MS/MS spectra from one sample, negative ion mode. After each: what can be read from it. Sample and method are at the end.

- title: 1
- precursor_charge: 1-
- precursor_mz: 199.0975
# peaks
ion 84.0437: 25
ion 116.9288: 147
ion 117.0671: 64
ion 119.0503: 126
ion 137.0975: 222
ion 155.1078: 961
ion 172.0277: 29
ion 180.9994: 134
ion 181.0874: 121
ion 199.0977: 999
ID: Peaks explained: 155.1078 C9H15O2-, 137.0975 C9H13O-. Ion C10H15O4-, likely [M-H]- of C10H16O4; structure open.
Structure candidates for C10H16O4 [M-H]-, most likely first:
  2,7-dimethyloct-4-enedioic acid, CC(CC=CCC(C)C(=O)O)C(=O)O (0.10)
  2,6R-Dimethyl-2E-octen-1,8-dioic acid, CC(=CCCC(C)CC(=O)O)C(=O)O (0.07)
  something else (0.83)

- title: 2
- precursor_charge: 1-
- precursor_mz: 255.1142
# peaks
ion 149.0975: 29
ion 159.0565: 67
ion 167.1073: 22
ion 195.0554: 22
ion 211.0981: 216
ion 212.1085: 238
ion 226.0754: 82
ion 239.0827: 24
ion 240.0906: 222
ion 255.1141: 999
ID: Assigned ions: 239.0827 C14H11N2O2-, 212.1085 C14H14NO-, 159.0565 C9H7N2O-. Ion C15H15N2O2-, likely [M-H]- of C15H16N2O2; structure open.

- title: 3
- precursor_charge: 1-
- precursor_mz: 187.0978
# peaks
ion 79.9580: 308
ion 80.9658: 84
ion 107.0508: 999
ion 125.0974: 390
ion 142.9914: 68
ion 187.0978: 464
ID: Main product ions: 125.0974 C8H13O-, 107.0508 C7H7O-. Ion C9H15O4-, likely [M-H]- of C9H16O4; structure open. Likely class: Fatty Acyls.
Structure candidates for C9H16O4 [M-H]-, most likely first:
  3,4-dimethylheptanedioic acid, CC(CCC(=O)O)C(C)CC(=O)O (0.09)
  Azelaic acid, O=C(O)CCCCCCCC(=O)O (0.05)
  something else (0.86)

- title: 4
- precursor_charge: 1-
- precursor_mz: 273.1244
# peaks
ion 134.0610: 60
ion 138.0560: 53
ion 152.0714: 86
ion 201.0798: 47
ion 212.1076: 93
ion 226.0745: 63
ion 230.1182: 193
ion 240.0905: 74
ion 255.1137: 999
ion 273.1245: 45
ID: Main product ions: 255.1137 C15H15N2O2-, 230.1182 C14H16NO2-, 212.1076 C14H14NO-. Ion C15H17N2O3-, likely [M-H]- of C15H18N2O3; structure open.

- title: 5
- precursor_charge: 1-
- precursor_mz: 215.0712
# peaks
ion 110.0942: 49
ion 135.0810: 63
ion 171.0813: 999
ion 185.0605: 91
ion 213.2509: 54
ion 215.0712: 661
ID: Main product ions: 185.0605 C12H9O2-, 171.0813 C12H11O-. The ion is C13H11O3-.
